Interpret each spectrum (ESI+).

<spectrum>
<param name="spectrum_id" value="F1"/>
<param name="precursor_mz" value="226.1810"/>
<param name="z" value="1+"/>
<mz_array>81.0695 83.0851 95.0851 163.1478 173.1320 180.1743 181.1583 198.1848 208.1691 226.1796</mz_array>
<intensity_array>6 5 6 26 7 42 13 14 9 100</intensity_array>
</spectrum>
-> Composition C13H24NO2+; not identified further. Estimated probability 1.00. Observed at 6.5 min.
Assigned peaks: 226.1796 = C13H24NO2+ precursor; 208.1691 = C13H22NO+ loss of H2O; 198.1848 = C12H24NO+ loss of CO; 181.1583 = C12H21O+ loss of CH3NO; 180.1743 = C12H22N+ loss of CH2O2; 173.1320 = C13H17+ loss of 2 H2O + NH3; 163.1478 = C12H19+ loss of CH5NO2; 95.0851 = C7H11+; 83.0851 = C6H11+; 81.0695 = C6H9+

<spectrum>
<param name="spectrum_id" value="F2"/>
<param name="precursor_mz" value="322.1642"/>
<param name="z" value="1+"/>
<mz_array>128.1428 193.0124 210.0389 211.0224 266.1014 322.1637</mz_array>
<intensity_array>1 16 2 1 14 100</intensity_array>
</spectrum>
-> Best ion formula, uncertain: C17H24NO5+. Estimated probability 0.79. Observed at 7.1 min.
Assigned peaks: 322.1637 = C17H24NO5+ precursor; 266.1014 = C13H16NO5+ loss of C4H8; 210.0389 = C9H8NO5+; 193.0124 = C9H5O5+; 128.1428 = C8H18N+

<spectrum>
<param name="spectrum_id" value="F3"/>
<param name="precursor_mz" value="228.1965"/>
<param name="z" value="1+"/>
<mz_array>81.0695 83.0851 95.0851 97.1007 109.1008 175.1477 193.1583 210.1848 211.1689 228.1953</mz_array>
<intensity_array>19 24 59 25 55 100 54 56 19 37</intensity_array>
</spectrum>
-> Composition C13H26NO2+; not identified further. Class: Fatty Acyls. Estimated probability 1.00. Observed at 7.2 min.
Assigned peaks: 228.1953 = C13H26NO2+ precursor; 211.1689 = C13H23O2+ loss of NH3; 210.1848 = C13H24NO+ loss of H2O; 193.1583 = C13H21O+ loss of H2O + NH3; 175.1477 = C13H19+ loss of 2 H2O + NH3; 109.1008 = C8H13+; 97.1007 = C7H13+; 95.0851 = C7H11+; 83.0851 = C6H11+; 81.0695 = C6H9+

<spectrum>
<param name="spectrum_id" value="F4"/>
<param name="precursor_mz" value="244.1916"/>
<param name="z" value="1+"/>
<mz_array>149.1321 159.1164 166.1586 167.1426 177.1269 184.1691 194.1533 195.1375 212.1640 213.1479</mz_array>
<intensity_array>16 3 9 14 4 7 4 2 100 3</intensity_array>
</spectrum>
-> Ion C13H26NO3+, likely [M+H]+ of C13H25NO3; structure open. Estimated probability 0.98. Observed at 7.3 min.
Assigned peaks: 212.1640 = C12H22NO2+ loss of CH4O; 194.1533 = C12H20NO+ loss of CH6O2; 184.1691 = C11H22NO+ loss of C2H4O2; 177.1269 = C12H17O+ loss of CH9NO2; 167.1426 = C11H19O+ loss of C2H7NO2; 166.1586 = C11H20N+ loss of C2H6O3; 149.1321 = C11H17+ loss of C2H9NO3

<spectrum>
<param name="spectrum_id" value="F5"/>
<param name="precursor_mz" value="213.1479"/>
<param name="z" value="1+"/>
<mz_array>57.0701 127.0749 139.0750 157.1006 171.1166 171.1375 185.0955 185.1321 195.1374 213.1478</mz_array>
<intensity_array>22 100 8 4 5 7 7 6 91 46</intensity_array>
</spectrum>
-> Composition C12H21O3+; not identified further. Estimated probability 1.00. Observed at 7.7 min.
Assigned peaks: 213.1478 = C12H21O3+ precursor; 195.1374 = C12H19O2+ loss of H2O; 171.1375 = C10H19O2+ loss of C2H2O; 139.0750 = C8H11O2+ loss of C4H10O; 127.0749 = C7H11O2+ loss of C5H10O; 57.0701 = C4H9+

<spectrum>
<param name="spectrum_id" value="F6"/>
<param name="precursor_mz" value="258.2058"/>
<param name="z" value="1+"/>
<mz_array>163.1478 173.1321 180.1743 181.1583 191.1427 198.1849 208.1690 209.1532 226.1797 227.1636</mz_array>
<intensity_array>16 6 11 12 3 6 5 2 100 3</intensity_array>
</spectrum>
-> Ion C14H28NO3+, likely [M+H]+ of C14H27NO3; structure open. Estimated probability 0.97. Observed at 8.1 min.
Possible structures for C14H27NO3 [M+H]+ (probability): COC(=O)CCCCCCCCCCCC(N)=O (in silico) 9%; 14-amino-14-oxotetradecanoic acid, NC(=O)CCCCCCCCCCCCC(=O)O (in silico) 3%; not listed 88%
Assigned peaks: 226.1797 = C13H24NO2+ loss of CH4O; 208.1690 = C13H22NO+ loss of CH6O2; 198.1849 = C12H24NO+ loss of C2H4O2; 181.1583 = C12H21O+ loss of C2H7NO2; 180.1743 = C12H22N+ loss of C2H6O3; 173.1321 = C13H17+ loss of CH11NO3; 163.1478 = C12H19+ loss of C2H9NO3

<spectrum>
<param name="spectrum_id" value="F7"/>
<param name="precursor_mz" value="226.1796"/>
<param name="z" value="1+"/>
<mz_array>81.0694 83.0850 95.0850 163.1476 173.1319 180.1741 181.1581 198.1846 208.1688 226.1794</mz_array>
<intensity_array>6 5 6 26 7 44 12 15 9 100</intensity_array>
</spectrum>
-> Composition C13H24NO2+; not identified further. Estimated probability 1.00. Observed at 8.1 min.
Assigned peaks: 226.1794 = C13H24NO2+ precursor; 208.1688 = C13H22NO+ loss of H2O; 198.1846 = C12H24NO+ loss of CO; 181.1581 = C12H21O+ loss of CH3NO; 180.1741 = C12H22N+ loss of CH2O2; 173.1319 = C13H17+ loss of 2 H2O + NH3; 163.1476 = C12H19+ loss of CH5NO2; 95.0850 = C7H11+; 83.0850 = C6H11+; 81.0694 = C6H9+

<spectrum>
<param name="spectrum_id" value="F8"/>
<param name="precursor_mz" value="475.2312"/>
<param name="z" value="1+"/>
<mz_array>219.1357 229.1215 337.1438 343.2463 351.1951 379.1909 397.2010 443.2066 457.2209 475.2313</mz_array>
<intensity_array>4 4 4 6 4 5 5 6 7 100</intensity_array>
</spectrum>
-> Composition C26H35O8+; not identified further. Estimated probability 0.90. Observed at 8.2 min.
Assigned peaks: 475.2313 = C26H35O8+ precursor; 457.2209 = C26H33O7+ loss of H2O; 443.2066 = C25H31O7+ loss of CH4O; 397.2010 = C24H29O5+ loss of C2H6O3; 351.1951 = C23H27O3+; 229.1215 = C15H17O2+

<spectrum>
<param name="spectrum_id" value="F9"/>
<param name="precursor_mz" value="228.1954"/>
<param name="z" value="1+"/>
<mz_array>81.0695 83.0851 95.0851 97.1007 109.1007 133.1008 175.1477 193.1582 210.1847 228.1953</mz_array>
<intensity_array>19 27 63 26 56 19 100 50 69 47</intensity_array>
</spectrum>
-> Composition C13H26NO2+; not identified further. Estimated probability 1.00. Observed at 8.3 min.
Assigned peaks: 228.1953 = C13H26NO2+ precursor; 210.1847 = C13H24NO+ loss of H2O; 193.1582 = C13H21O+ loss of H2O + NH3; 175.1477 = C13H19+ loss of 2 H2O + NH3; 133.1008 = C10H13+ loss of C3H13NO2; 109.1007 = C8H13+; 97.1007 = C7H13+; 95.0851 = C7H11+; 83.0851 = C6H11+; 81.0695 = C6H9+

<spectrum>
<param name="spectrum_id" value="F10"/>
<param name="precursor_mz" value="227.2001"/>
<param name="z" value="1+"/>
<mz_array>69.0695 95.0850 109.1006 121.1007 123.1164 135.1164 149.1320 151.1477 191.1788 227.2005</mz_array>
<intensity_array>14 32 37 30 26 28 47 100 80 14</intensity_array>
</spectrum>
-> Composition C14H27O2+; not identified further. Estimated probability 1.00. Observed at 8.7 min.
Assigned peaks: 227.2005 = C14H27O2+ precursor; 191.1788 = C14H23+ loss of 2 H2O; 151.1477 = C11H19+ loss of C3H8O2; 149.1320 = C11H17+ loss of C3H10O2; 123.1164 = C9H15+; 121.1007 = C9H13+; 109.1006 = C8H13+; 95.0850 = C7H11+; 69.0695 = C5H9+

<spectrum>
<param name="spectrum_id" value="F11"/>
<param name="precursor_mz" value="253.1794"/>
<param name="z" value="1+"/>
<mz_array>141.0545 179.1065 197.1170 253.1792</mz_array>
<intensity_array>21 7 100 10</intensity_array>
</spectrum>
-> Ion C15H25O3+, likely [M+H]+ of C15H24O3; structure open. Estimated probability 0.98. Observed at 8.9 min.
Assigned peaks: 253.1792 = C15H25O3+ precursor; 197.1170 = C11H17O3+ loss of C4H8; 179.1065 = C11H15O2+ loss of C4H10O; 141.0545 = C7H9O3+

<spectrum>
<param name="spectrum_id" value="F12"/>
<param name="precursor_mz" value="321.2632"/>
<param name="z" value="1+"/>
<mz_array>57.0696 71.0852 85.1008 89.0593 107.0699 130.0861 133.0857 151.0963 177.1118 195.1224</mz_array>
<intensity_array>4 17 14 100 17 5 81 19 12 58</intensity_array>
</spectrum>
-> Ion C17H37O5+, likely [M+H]+ of C17H36O5; structure open. Estimated probability 0.98. Observed at 9.0 min.
Possible structures for C17H36O5 [M+H]+ (probability): 2-[2-[2-(2-nonoxyethoxy)ethoxy]ethoxy]ethanol, CCCCCCCCCOCCOCCOCCOCCO 49%; 2-[2-[2-[2-(7-methyloctoxy)ethoxy]ethoxy]ethoxy]ethanol, CC(C)CCCCCCOCCOCCOCCOCCO 4%; 2-[2-[2-[2-(2-methyloctoxy)ethoxy]ethoxy]ethoxy]ethanol, CCCCCCC(C)COCCOCCOCCOCCO 4%; 2-[2-[2-[2-(3-methyloctoxy)ethoxy]ethoxy]ethoxy]ethanol, CCCCCC(C)CCOCCOCCOCCOCCO 4%; 2-[2-[2-[2-(6-methyloctoxy)ethoxy]ethoxy]ethoxy]ethanol, CCC(C)CCCCCOCCOCCOCCOCCO 3%; not listed 36%
Assigned peaks: 195.1224 = C8H19O5+; 151.0963 = C6H15O4+; 107.0699 = C4H11O3+; 85.1008 = C6H13+; 71.0852 = C5H11+

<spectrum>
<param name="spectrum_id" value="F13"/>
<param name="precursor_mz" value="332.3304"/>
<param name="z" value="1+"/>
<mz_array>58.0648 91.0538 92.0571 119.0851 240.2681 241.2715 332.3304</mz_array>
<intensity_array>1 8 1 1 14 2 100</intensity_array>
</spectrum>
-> [M]+ of C23H42N: Benzyl-dimethyl-tetradecylammonium, CCCCCCCCCCCCCC[N+](C)(C)Cc1ccccc1, or an isomer much like it. Estimated probability 0.97. Observed at 9.3 min.
Possible structures for C23H42N [M]+ (probability): Benzyl-dimethyl-tetradecylammonium, CCCCCCCCCCCCCC[N+](C)(C)Cc1ccccc1 97%; not listed 3%
Assigned peaks: 332.3304 = C23H42N+ precursor; 240.2681 = C16H34N+ loss of C7H8; 91.0538 = C7H7+; 58.0648 = C3H8N+

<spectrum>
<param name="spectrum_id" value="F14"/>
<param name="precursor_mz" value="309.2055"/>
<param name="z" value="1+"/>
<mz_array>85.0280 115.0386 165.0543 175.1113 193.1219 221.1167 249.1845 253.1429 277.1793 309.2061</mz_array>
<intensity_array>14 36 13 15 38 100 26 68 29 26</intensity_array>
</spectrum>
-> Composition C18H29O4+; not identified further. Estimated probability 0.99. Observed at 9.4 min.
Assigned peaks: 309.2061 = C18H29O4+ precursor; 277.1793 = C17H25O3+ loss of CH4O; 253.1429 = C14H21O4+ loss of C4H8; 249.1845 = C16H25O2+ loss of C2H4O2; 221.1167 = C13H17O3+ loss of C5H12O; 193.1219 = C12H17O2+; 175.1113 = C12H15O+; 165.0543 = C9H9O3+; 115.0386 = C5H7O3+; 85.0280 = C4H5O2+

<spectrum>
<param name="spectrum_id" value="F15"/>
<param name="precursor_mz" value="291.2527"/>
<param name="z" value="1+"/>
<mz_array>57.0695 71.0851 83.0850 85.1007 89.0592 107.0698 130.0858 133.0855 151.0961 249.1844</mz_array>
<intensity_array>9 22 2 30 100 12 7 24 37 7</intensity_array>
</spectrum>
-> Ion C16H35O4+, likely [M+H]+ of C16H34O4; structure open. Estimated probability 0.98. Observed at 9.5 min.
Possible structures for C16H34O4 [M+H]+ (probability): 2-[2-(2-decoxyethoxy)ethoxy]ethanol, CCCCCCCCCCOCCOCCOCCO 30%; 2-[2-[2-(8-methylnonoxy)ethoxy]ethoxy]ethanol, CC(C)CCCCCCCOCCOCCOCCO 16%; 2-[2-[2-(7-methylnonoxy)ethoxy]ethoxy]ethanol, CCC(C)CCCCCCOCCOCCOCCO 6%; 2-[2-[2-(3-methylnonoxy)ethoxy]ethoxy]ethanol, CCCCCCC(C)CCOCCOCCOCCO 6%; not listed 42%
Assigned peaks: 151.0961 = C6H15O4+; 107.0698 = C4H11O3+; 85.1007 = C6H13+; 71.0851 = C5H11+; 57.0695 = C4H9+

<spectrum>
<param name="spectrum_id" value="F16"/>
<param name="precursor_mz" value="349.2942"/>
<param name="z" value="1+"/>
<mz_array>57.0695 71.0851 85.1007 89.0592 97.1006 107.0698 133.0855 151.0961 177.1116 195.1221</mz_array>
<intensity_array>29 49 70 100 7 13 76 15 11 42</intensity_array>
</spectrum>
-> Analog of 3,6,9,12-Tetraoxatetracosan-1-ol (CCCCCCCCCCCCOCCOCCOCCOCCO); mass difference -14.0157, -CH2. Likely C19H40O5, observed as [M+H]+. Suggests one CH2 fewer (demethylated form or lower homolog). The formula is firmer than the structure. Observed at 9.6 min.
Assigned peaks: 195.1221 = C8H19O5+; 151.0961 = C6H15O4+; 107.0698 = C4H11O3+; 97.1006 = C7H13+; 85.1007 = C6H13+; 71.0851 = C5H11+; 57.0695 = C4H9+

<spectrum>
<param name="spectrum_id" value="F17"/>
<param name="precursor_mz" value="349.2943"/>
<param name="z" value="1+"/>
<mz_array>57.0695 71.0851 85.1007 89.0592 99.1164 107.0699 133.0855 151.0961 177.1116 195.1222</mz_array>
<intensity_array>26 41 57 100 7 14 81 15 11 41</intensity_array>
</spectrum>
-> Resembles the [M+H]+ spectrum of 3,6,9,12-Tetraoxatetracosan-1-ol (CCCCCCCCCCCCOCCOCCOCCOCCO, m/z 363.3105); the precursor differs by -CH2. Ion C19H41O5+, neutral C19H40O5. Probably one CH2 fewer (demethylated form or lower homolog); the site is not known. Treat the relationship as a lead only. Observed at 9.6 min.
Assigned peaks: 195.1222 = C8H19O5+; 151.0961 = C6H15O4+; 107.0699 = C4H11O3+; 99.1164 = C7H15+; 85.1007 = C6H13+; 71.0851 = C5H11+; 57.0695 = C4H9+

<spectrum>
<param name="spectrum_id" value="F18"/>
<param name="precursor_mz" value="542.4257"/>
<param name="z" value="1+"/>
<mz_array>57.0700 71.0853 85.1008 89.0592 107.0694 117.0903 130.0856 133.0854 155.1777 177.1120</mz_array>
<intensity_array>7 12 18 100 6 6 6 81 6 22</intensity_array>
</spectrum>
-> Composition C27H60NO9+; not identified further. Estimated probability 1.00. Observed at 9.8 min.
Assigned peaks: 177.1120 = C8H17O4+; 133.0854 = C6H13O3+; 117.0903 = C6H13O2+; 107.0694 = C4H11O3+; 89.0592 = C4H9O2+; 85.1008 = C6H13+; 71.0853 = C5H11+; 57.0700 = C4H9+

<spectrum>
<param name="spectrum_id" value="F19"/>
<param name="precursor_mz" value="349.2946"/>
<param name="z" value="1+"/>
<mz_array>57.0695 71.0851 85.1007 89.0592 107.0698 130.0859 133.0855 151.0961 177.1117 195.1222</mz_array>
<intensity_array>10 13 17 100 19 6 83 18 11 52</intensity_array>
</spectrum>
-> Ion C19H41O5+, likely [M+H]+ of C19H40O5; structure open. Estimated probability 0.98. Observed at 9.9 min.
Possible structures for C19H40O5 [M+H]+ (probability): 2-[2-[2-(2-undecoxyethoxy)ethoxy]ethoxy]ethanol, CCCCCCCCCCCOCCOCCOCCOCCO 30%; 2-[2-[2-[2-(3-methyldecoxy)ethoxy]ethoxy]ethoxy]ethanol, CCCCCCCC(C)CCOCCOCCOCCOCCO 6%; 2-[2-[2-[2-(2-methyldecoxy)ethoxy]ethoxy]ethoxy]ethanol, CCCCCCCCC(C)COCCOCCOCCOCCO 5%; 2-[2-[2-[2-(9-methyldecoxy)ethoxy]ethoxy]ethoxy]ethanol, CC(C)CCCCCCCCOCCOCCOCCOCCO 4%; 2-[2-[2-[2-(4-methyldecoxy)ethoxy]ethoxy]ethoxy]ethanol, CCCCCCC(C)CCCOCCOCCOCCOCCO 3%; not listed 52%
Assigned peaks: 195.1222 = C8H19O5+; 151.0961 = C6H15O4+; 107.0698 = C4H11O3+; 85.1007 = C6H13+; 71.0851 = C5H11+; 57.0695 = C4H9+

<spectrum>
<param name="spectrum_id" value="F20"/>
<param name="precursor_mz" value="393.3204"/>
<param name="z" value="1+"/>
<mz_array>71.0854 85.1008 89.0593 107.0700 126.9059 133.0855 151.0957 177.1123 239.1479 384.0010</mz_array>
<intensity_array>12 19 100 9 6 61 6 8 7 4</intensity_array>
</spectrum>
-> Ion C21H45O6+, likely [M+H]+ of C21H44O6; structure open. Estimated probability 0.96. Observed at 10.0 min.
Possible structures for C21H44O6 [M+H]+ (probability): 2-[2-[2-[2-(2-undecoxyethoxy)ethoxy]ethoxy]ethoxy]ethanol, CCCCCCCCCCCOCCOCCOCCOCCOCCO 51%; CCCCCCCCC(C)COCCOCCOCCOCCOCCO 4%; CCCCCCCC(C)CCOCCOCCOCCOCCOCCO 3%; CCCCCCC(C)CCCOCCOCCOCCOCCOCCO 3%; not listed 39%
Assigned peaks: 239.1479 = C10H23O6+; 151.0957 = C6H15O4+; 107.0700 = C4H11O3+; 85.1008 = C6H13+; 71.0854 = C5H11+

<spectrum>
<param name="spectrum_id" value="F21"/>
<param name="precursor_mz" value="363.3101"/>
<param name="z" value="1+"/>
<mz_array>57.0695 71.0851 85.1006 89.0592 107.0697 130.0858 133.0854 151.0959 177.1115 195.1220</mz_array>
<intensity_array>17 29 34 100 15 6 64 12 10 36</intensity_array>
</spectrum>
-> [M+H]+, C20H42O5, CCCCCCCCCCCCOCCOCCOCCOCCO, 3,6,9,12-Tetraoxatetracosan-1-ol [level 2] Branching and double-bond position are not determined by this spectrum. Observed at 10.0 min.
Assigned peaks: 195.1220 = C8H19O5+; 151.0959 = C6H15O4+; 107.0697 = C4H11O3+; 85.1006 = C6H13+; 71.0851 = C5H11+; 57.0695 = C4H9+

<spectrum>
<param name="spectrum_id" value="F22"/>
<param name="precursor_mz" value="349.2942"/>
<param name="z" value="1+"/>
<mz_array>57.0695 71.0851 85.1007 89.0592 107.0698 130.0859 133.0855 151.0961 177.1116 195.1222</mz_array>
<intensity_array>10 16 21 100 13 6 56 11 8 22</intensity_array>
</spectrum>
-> Ion C19H41O5+, likely [M+H]+ of C19H40O5; structure open. Estimated probability 0.98. Observed at 10.0 min.
Possible structures for C19H40O5 [M+H]+ (probability): 2-[2-[2-(2-undecoxyethoxy)ethoxy]ethoxy]ethanol, CCCCCCCCCCCOCCOCCOCCOCCO 30%; 2-[2-[2-[2-(3-methyldecoxy)ethoxy]ethoxy]ethoxy]ethanol, CCCCCCCC(C)CCOCCOCCOCCOCCO 6%; 2-[2-[2-[2-(2-methyldecoxy)ethoxy]ethoxy]ethoxy]ethanol, CCCCCCCCC(C)COCCOCCOCCOCCO 5%; 2-[2-[2-[2-(9-methyldecoxy)ethoxy]ethoxy]ethoxy]ethanol, CC(C)CCCCCCCCOCCOCCOCCOCCO 4%; 2-[2-[2-[2-(4-methyldecoxy)ethoxy]ethoxy]ethoxy]ethanol, CCCCCCC(C)CCCOCCOCCOCCOCCO 3%; not listed 52%
Assigned peaks: 195.1222 = C8H19O5+; 151.0961 = C6H15O4+; 107.0698 = C4H11O3+; 85.1007 = C6H13+; 71.0851 = C5H11+; 57.0695 = C4H9+

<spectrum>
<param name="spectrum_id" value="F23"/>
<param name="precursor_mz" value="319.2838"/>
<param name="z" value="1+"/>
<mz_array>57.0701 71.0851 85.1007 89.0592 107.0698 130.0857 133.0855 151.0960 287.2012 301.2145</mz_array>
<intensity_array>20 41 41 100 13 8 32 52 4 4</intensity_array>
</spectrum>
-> [M+H]+ of Triethylene Glycol Monododecyl Ether (C18H38O4); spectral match. CCCCCCCCCCCCOCCOCCOCCO Chain, branch and double-bond positions are not determined. Observed at 10.0 min.
Assigned peaks: 151.0960 = C6H15O4+; 107.0698 = C4H11O3+; 85.1007 = C6H13+; 71.0851 = C5H11+; 57.0701 = C4H9+

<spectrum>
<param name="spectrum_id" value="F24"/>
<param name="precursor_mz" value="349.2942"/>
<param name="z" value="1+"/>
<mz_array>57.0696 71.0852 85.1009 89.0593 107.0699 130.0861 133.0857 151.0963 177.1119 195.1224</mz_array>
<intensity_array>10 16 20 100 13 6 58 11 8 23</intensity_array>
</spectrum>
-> Ion C19H41O5+, likely [M+H]+ of C19H40O5; structure open. Class: Organooxygen compounds. Estimated probability 0.98. Observed at 10.1 min.
Possible structures for C19H40O5 [M+H]+ (probability): 2-[2-[2-(2-undecoxyethoxy)ethoxy]ethoxy]ethanol, CCCCCCCCCCCOCCOCCOCCOCCO 30%; 2-[2-[2-[2-(3-methyldecoxy)ethoxy]ethoxy]ethoxy]ethanol, CCCCCCCC(C)CCOCCOCCOCCOCCO 6%; 2-[2-[2-[2-(2-methyldecoxy)ethoxy]ethoxy]ethoxy]ethanol, CCCCCCCCC(C)COCCOCCOCCOCCO 5%; 2-[2-[2-[2-(9-methyldecoxy)ethoxy]ethoxy]ethoxy]ethanol, CC(C)CCCCCCCCOCCOCCOCCOCCO 4%; 2-[2-[2-[2-(4-methyldecoxy)ethoxy]ethoxy]ethoxy]ethanol, CCCCCCC(C)CCCOCCOCCOCCOCCO 3%; not listed 52%
Assigned peaks: 195.1224 = C8H19O5+; 151.0963 = C6H15O4+; 107.0699 = C4H11O3+; 85.1009 = C6H13+; 71.0852 = C5H11+; 57.0696 = C4H9+

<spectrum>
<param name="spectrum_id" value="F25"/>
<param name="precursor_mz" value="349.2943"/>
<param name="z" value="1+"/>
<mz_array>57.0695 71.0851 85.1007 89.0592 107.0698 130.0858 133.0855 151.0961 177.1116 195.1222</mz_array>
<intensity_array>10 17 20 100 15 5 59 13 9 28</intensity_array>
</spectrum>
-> Composition C19H41O5+; not identified further. Estimated probability 1.00. Observed at 10.3 min.
Assigned peaks: 195.1222 = C8H19O5+; 151.0961 = C6H15O4+; 107.0698 = C4H11O3+; 85.1007 = C6H13+; 71.0851 = C5H11+; 57.0695 = C4H9+

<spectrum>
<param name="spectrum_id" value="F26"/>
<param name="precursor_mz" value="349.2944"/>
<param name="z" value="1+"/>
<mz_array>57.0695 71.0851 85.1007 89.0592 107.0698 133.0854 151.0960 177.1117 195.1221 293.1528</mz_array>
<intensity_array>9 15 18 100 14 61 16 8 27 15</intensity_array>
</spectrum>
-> Ion C19H41O5+, likely [M+H]+ of C19H40O5; structure open. Class: Organooxygen compounds. Estimated probability 0.97. Observed at 10.4 min.
Possible structures for C19H40O5 [M+H]+ (probability): 2-[2-[2-(2-undecoxyethoxy)ethoxy]ethoxy]ethanol, CCCCCCCCCCCOCCOCCOCCOCCO 30%; 2-[2-[2-[2-(3-methyldecoxy)ethoxy]ethoxy]ethoxy]ethanol, CCCCCCCC(C)CCOCCOCCOCCOCCO 6%; 2-[2-[2-[2-(2-methyldecoxy)ethoxy]ethoxy]ethoxy]ethanol, CCCCCCCCC(C)COCCOCCOCCOCCO 5%; 2-[2-[2-[2-(9-methyldecoxy)ethoxy]ethoxy]ethoxy]ethanol, CC(C)CCCCCCCCOCCOCCOCCOCCO 4%; 2-[2-[2-[2-(4-methyldecoxy)ethoxy]ethoxy]ethoxy]ethanol, CCCCCCC(C)CCCOCCOCCOCCOCCO 3%; not listed 52%
Assigned peaks: 195.1221 = C8H19O5+; 151.0960 = C6H15O4+; 107.0698 = C4H11O3+; 85.1007 = C6H13+; 71.0851 = C5H11+; 57.0695 = C4H9+

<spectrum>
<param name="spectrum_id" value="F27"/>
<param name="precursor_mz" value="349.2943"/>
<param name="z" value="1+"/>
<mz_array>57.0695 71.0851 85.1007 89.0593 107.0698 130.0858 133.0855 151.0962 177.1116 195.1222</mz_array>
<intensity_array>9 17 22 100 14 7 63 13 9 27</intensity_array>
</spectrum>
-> Ion C19H41O5+, likely [M+H]+ of C19H40O5; structure open. Estimated probability 0.98. Observed at 10.8 min.
Possible structures for C19H40O5 [M+H]+ (probability): 2-[2-[2-(2-undecoxyethoxy)ethoxy]ethoxy]ethanol, CCCCCCCCCCCOCCOCCOCCOCCO 43%; 2-[2-[2-[2-(3-methyldecoxy)ethoxy]ethoxy]ethoxy]ethanol, CCCCCCCC(C)CCOCCOCCOCCOCCO 6%; 2-[2-[2-[2-(2-methyldecoxy)ethoxy]ethoxy]ethoxy]ethanol, CCCCCCCCC(C)COCCOCCOCCOCCO 5%; 2-[2-[2-[2-(9-methyldecoxy)ethoxy]ethoxy]ethoxy]ethanol, CC(C)CCCCCCCCOCCOCCOCCOCCO 4%; 2-[2-[2-[2-(4-methyldecoxy)ethoxy]ethoxy]ethoxy]ethanol, CCCCCCC(C)CCCOCCOCCOCCOCCO 3%; not listed 39%
Assigned peaks: 195.1222 = C8H19O5+; 151.0962 = C6H15O4+; 107.0698 = C4H11O3+; 85.1007 = C6H13+; 71.0851 = C5H11+; 57.0695 = C4H9+

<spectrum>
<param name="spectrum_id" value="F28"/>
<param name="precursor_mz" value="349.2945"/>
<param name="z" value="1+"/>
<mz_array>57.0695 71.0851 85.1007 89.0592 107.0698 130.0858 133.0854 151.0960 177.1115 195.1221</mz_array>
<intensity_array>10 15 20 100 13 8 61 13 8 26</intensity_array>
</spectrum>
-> Ion C19H41O5+, likely [M+H]+ of C19H40O5; structure open. Estimated probability 0.98. Observed at 11.0 min.
Possible structures for C19H40O5 [M+H]+ (probability): 2-[2-[2-(2-undecoxyethoxy)ethoxy]ethoxy]ethanol, CCCCCCCCCCCOCCOCCOCCOCCO 30%; 2-[2-[2-[2-(3-methyldecoxy)ethoxy]ethoxy]ethoxy]ethanol, CCCCCCCC(C)CCOCCOCCOCCOCCO 6%; 2-[2-[2-[2-(2-methyldecoxy)ethoxy]ethoxy]ethoxy]ethanol, CCCCCCCCC(C)COCCOCCOCCOCCO 5%; 2-[2-[2-[2-(9-methyldecoxy)ethoxy]ethoxy]ethoxy]ethanol, CC(C)CCCCCCCCOCCOCCOCCOCCO 4%; 2-[2-[2-[2-(4-methyldecoxy)ethoxy]ethoxy]ethoxy]ethanol, CCCCCCC(C)CCCOCCOCCOCCOCCO 3%; not listed 52%
Assigned peaks: 195.1221 = C8H19O5+; 151.0960 = C6H15O4+; 107.0698 = C4H11O3+; 85.1007 = C6H13+; 71.0851 = C5H11+; 57.0695 = C4H9+

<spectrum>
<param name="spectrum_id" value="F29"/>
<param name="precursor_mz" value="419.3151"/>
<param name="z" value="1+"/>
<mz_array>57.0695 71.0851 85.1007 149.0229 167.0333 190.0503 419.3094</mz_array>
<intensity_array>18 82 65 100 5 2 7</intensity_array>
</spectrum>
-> Formula only (level 4): C26H42O4, [M+H]+. Observed at 11.7 min.
Assigned peaks: 419.3094 = C26H43O4+ precursor; 167.0333 = C8H7O4+; 149.0229 = C8H5O3+; 85.1007 = C6H13+; 71.0851 = C5H11+; 57.0695 = C4H9+

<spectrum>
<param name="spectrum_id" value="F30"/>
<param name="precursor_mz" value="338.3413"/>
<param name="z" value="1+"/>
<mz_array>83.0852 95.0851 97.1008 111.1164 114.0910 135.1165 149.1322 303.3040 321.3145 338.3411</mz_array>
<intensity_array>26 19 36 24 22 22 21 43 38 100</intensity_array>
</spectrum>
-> Ion C22H44NO+, likely [M+H]+ of C22H43NO; structure open. Class: Fatty Acyls. Estimated probability 0.99. Observed at 12.1 min.
Assigned peaks: 338.3411 = C22H44NO+ precursor; 321.3145 = C22H41O+ loss of NH3; 303.3040 = C22H39+ loss of H2O + NH3; 149.1322 = C11H17+; 135.1165 = C10H15+; 114.0910 = C6H12NO+; 111.1164 = C8H15+; 97.1008 = C7H13+; 95.0851 = C7H11+; 83.0852 = C6H11+

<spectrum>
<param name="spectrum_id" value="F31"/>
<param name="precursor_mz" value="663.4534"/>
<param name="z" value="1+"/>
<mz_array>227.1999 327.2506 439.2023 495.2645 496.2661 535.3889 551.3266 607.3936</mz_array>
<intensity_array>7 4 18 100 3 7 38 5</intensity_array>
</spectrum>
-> [M+H]+ of Tris(2,4-di-tert-butylphenyl)phosphate (C42H63O4P); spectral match. CC(C)(C)c1ccc(OP(=O)(Oc2ccc(C(C)(C)C)cc2C(C)(C)C)Oc2ccc(C(C)(C)C)cc2C(C)(C)C)c(C(C)(C)C)c1. Observed at 12.6 min.
Assigned peaks: 551.3266 = C34H48O4P+; 495.2645 = C30H40O4P+; 439.2023 = C26H32O4P+

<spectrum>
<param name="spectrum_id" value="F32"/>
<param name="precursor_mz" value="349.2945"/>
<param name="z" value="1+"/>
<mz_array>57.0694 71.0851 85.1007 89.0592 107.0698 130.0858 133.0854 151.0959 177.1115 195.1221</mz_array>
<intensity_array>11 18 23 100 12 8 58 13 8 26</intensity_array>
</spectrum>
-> Ion C19H41O5+, likely [M+H]+ of C19H40O5; structure open. Class: Organooxygen compounds. Estimated probability 0.98. Observed at 14.1 min.
Possible structures for C19H40O5 [M+H]+ (probability): 2-[2-[2-(2-undecoxyethoxy)ethoxy]ethoxy]ethanol, CCCCCCCCCCCOCCOCCOCCOCCO 30%; 2-[2-[2-[2-(3-methyldecoxy)ethoxy]ethoxy]ethoxy]ethanol, CCCCCCCC(C)CCOCCOCCOCCOCCO 6%; 2-[2-[2-[2-(2-methyldecoxy)ethoxy]ethoxy]ethoxy]ethanol, CCCCCCCCC(C)COCCOCCOCCOCCO 5%; 2-[2-[2-[2-(9-methyldecoxy)ethoxy]ethoxy]ethoxy]ethanol, CC(C)CCCCCCCCOCCOCCOCCOCCO 4%; 2-[2-[2-[2-(4-methyldecoxy)ethoxy]ethoxy]ethoxy]ethanol, CCCCCCC(C)CCCOCCOCCOCCOCCO 3%; not listed 52%
Assigned peaks: 195.1221 = C8H19O5+; 151.0959 = C6H15O4+; 107.0698 = C4H11O3+; 85.1007 = C6H13+; 71.0851 = C5H11+; 57.0694 = C4H9+

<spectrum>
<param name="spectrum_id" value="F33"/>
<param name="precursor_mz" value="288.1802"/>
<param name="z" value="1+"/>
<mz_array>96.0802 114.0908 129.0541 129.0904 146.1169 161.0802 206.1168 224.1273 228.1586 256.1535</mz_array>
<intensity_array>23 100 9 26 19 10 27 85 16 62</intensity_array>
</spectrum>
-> Ion C14H26NO5+, likely [M+H]+ of C14H25NO5; structure open. Estimated probability 1.00. Observed at 14.1 min.
Possible structures for C14H25NO5 [M+H]+ (probability): COC(=O)CCCCCNC(=O)CCCCCC(=O)O (in silico) 10%; COC(=O)CCCCCNC(=O)CCCCC(=O)OC (in silico) 5%; not listed 85%
Assigned peaks: 256.1535 = C13H22NO4+ loss of CH4O; 228.1586 = C12H22NO3+ loss of C2H4O2; 224.1273 = C12H18NO3+ loss of C2H8O2; 206.1168 = C12H16NO2+ loss of C2H10O3; 161.0802 = C7H13O4+; 146.1169 = C7H16NO2+; 129.0904 = C7H13O2+; 129.0541 = C6H9O3+; 114.0908 = C6H12NO+; 96.0802 = C6H10N+

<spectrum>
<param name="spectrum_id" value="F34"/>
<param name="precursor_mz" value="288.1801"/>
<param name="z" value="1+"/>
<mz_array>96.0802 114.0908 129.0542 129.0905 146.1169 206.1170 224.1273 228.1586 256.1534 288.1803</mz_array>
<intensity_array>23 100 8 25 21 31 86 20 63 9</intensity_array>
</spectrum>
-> Ion C14H26NO5+, likely [M+H]+ of C14H25NO5; structure open. Class: Fatty Acyls. Estimated probability 1.00. Observed at 14.2 min.
Possible structures for C14H25NO5 [M+H]+ (probability): COC(=O)CCCCCNC(=O)CCCCCC(=O)O (in silico) 10%; COC(=O)CCCCCNC(=O)CCCCC(=O)OC (in silico) 5%; not listed 85%
Assigned peaks: 288.1803 = C14H26NO5+ precursor; 256.1534 = C13H22NO4+ loss of CH4O; 228.1586 = C12H22NO3+ loss of C2H4O2; 224.1273 = C12H18NO3+ loss of C2H8O2; 206.1170 = C12H16NO2+ loss of C2H10O3; 146.1169 = C7H16NO2+; 129.0905 = C7H13O2+; 129.0542 = C6H9O3+; 114.0908 = C6H12NO+; 96.0802 = C6H10N+

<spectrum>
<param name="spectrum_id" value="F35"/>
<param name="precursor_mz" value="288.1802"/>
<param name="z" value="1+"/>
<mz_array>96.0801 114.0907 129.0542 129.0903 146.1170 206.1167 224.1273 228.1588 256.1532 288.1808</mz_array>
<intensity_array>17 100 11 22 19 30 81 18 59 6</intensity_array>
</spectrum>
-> Ion C14H26NO5+, likely [M+H]+ of C14H25NO5; structure open. Estimated probability 1.00. Observed at 14.4 min.
Possible structures for C14H25NO5 [M+H]+ (probability): COC(=O)CCCCCNC(=O)CCCCCC(=O)O (in silico) 10%; COC(=O)CCCCCNC(=O)CCCCC(=O)OC (in silico) 5%; not listed 85%
Assigned peaks: 288.1808 = C14H26NO5+ precursor; 256.1532 = C13H22NO4+ loss of CH4O; 228.1588 = C12H22NO3+ loss of C2H4O2; 224.1273 = C12H18NO3+ loss of C2H8O2; 206.1167 = C12H16NO2+ loss of C2H10O3; 146.1170 = C7H16NO2+; 129.0903 = C7H13O2+; 129.0542 = C6H9O3+; 114.0907 = C6H12NO+; 96.0801 = C6H10N+

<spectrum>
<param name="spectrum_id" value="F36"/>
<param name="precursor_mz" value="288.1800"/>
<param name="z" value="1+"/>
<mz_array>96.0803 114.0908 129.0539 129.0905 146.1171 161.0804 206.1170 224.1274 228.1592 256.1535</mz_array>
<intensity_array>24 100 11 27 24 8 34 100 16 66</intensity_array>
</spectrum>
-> Ion C14H26NO5+, likely [M+H]+ of C14H25NO5; structure open. Class: Fatty Acyls. Estimated probability 1.00. Observed at 14.4 min.
Possible structures for C14H25NO5 [M+H]+ (probability): COC(=O)CCCCCNC(=O)CCCCCC(=O)O (in silico) 10%; COC(=O)CCCCCNC(=O)CCCCC(=O)OC (in silico) 5%; not listed 85%
Assigned peaks: 256.1535 = C13H22NO4+ loss of CH4O; 228.1592 = C12H22NO3+ loss of C2H4O2; 224.1274 = C12H18NO3+ loss of C2H8O2; 206.1170 = C12H16NO2+ loss of C2H10O3; 161.0804 = C7H13O4+; 146.1171 = C7H16NO2+; 129.0905 = C7H13O2+; 129.0539 = C6H9O3+; 114.0908 = C6H12NO+; 96.0803 = C6H10N+

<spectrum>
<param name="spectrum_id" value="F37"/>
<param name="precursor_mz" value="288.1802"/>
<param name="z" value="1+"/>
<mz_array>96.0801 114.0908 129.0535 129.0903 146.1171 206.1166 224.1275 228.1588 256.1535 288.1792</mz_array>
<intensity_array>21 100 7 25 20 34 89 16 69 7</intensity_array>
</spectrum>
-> Ion C14H26NO5+, likely [M+H]+ of C14H25NO5; structure open. Estimated probability 0.99. Observed at 14.6 min.
Possible structures for C14H25NO5 [M+H]+ (probability): COC(=O)CCCCCNC(=O)CCCCCC(=O)O (in silico) 10%; COC(=O)CCCCCNC(=O)CCCCC(=O)OC (in silico) 5%; not listed 85%
Assigned peaks: 288.1792 = C14H26NO5+ precursor; 256.1535 = C13H22NO4+ loss of CH4O; 228.1588 = C12H22NO3+ loss of C2H4O2; 224.1275 = C12H18NO3+ loss of C2H8O2; 206.1166 = C12H16NO2+ loss of C2H10O3; 146.1171 = C7H16NO2+; 129.0903 = C7H13O2+; 129.0535 = C6H9O3+; 114.0908 = C6H12NO+; 96.0801 = C6H10N+

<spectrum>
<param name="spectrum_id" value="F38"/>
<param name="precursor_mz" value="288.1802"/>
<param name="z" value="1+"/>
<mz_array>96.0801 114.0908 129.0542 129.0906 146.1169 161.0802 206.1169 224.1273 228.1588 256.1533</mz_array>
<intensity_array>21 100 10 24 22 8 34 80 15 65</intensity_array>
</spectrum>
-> Ion C14H26NO5+, likely [M+H]+ of C14H25NO5; structure open. Estimated probability 0.99. Observed at 14.6 min.
Possible structures for C14H25NO5 [M+H]+ (probability): COC(=O)CCCCCNC(=O)CCCCCC(=O)O (in silico) 10%; COC(=O)CCCCCNC(=O)CCCCC(=O)OC (in silico) 5%; not listed 85%
Assigned peaks: 256.1533 = C13H22NO4+ loss of CH4O; 228.1588 = C12H22NO3+ loss of C2H4O2; 224.1273 = C12H18NO3+ loss of C2H8O2; 206.1169 = C12H16NO2+ loss of C2H10O3; 161.0802 = C7H13O4+; 146.1169 = C7H16NO2+; 129.0906 = C7H13O2+; 129.0542 = C6H9O3+; 114.0908 = C6H12NO+; 96.0801 = C6H10N+

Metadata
Source given for the study: environmental samples
Instrument: Q Exactive
Run details: setting: GOSHIP cruise, Pacific, deep water (>500 m); material: deep seawater dissolved organic matter
Project: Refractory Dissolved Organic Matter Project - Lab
